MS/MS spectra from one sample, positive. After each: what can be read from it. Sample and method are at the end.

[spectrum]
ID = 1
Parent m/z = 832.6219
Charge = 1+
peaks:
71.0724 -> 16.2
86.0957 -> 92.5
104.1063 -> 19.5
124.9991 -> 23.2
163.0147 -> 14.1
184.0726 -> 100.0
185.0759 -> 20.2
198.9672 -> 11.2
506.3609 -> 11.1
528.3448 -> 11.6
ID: The ion is best explained as C49H87NO7P+. Observed at 1013 s.
Peak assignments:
  m/z 184.0726 C5H15NO4P+
  m/z 163.0147 C5H8O4P+
  m/z 124.9991 C2H6O4P+
  m/z 104.1063 C5H14NO+
  m/z 86.0957 C5H12N+

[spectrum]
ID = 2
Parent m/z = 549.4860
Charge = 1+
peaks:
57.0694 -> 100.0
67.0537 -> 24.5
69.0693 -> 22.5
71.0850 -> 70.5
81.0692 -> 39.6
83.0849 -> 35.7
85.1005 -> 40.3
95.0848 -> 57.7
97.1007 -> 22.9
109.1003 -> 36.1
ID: The ion is C35H65O4+. Confidence 0.97. Observed at 1025 s.
Peak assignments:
  m/z 109.1003 C8H13+
  m/z 97.1007 C7H13+
  m/z 95.0848 C7H11+
  m/z 85.1005 C6H13+
  m/z 83.0849 C6H11+
  m/z 81.0692 C6H9+
  m/z 71.0850 C5H11+
  m/z 69.0693 C5H9+
  m/z 67.0537 C5H7+
  m/z 57.0694 C4H9+

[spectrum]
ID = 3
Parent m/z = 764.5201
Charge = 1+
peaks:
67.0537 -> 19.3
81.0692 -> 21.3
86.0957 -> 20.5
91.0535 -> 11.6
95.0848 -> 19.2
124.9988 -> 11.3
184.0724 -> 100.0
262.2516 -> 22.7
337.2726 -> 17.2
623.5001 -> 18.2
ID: The ion is C43H75NO8P+. Likely class: Glycerophospholipids. Confidence 1.00. Observed at 1030 s.
Peak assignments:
  m/z 623.5001 C41H67O4+
  m/z 262.2516 C18H32N+
  m/z 184.0724 C5H15NO4P+
  m/z 124.9988 C2H6O4P+
  m/z 95.0848 C7H11+
  m/z 91.0535 C7H7+
  m/z 86.0957 C5H12N+
  m/z 81.0692 C6H9+
  m/z 67.0537 C5H7+

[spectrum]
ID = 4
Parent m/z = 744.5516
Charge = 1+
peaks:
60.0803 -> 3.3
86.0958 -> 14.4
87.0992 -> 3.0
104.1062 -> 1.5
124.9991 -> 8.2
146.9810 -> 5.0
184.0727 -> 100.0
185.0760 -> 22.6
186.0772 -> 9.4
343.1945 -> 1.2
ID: Likely formula C41H78NO8P ([M+H]+, ion C41H79NO8P+). Likely class: Glycerophospholipids. Confidence 0.96. Observed at 1034 s.
Peak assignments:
  m/z 184.0727 C5H15NO4P+
  m/z 124.9991 C2H6O4P+
  m/z 86.0958 C5H12N+

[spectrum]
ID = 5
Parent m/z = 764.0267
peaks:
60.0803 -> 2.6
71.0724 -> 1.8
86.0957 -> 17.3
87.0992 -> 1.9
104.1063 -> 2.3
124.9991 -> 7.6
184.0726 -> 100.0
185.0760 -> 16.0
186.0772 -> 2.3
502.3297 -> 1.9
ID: Not annotated. Observed at 1037 s.

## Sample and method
Organism: Homo sapiens
Instrument: Orbitrap Fusion Lumos
Extract: cold ethanol protein precipitation
Method: C18 HSS T3, positive mode
Group: suite 2 material C
Material: plasma (NIST RM 8231 suite)
Title: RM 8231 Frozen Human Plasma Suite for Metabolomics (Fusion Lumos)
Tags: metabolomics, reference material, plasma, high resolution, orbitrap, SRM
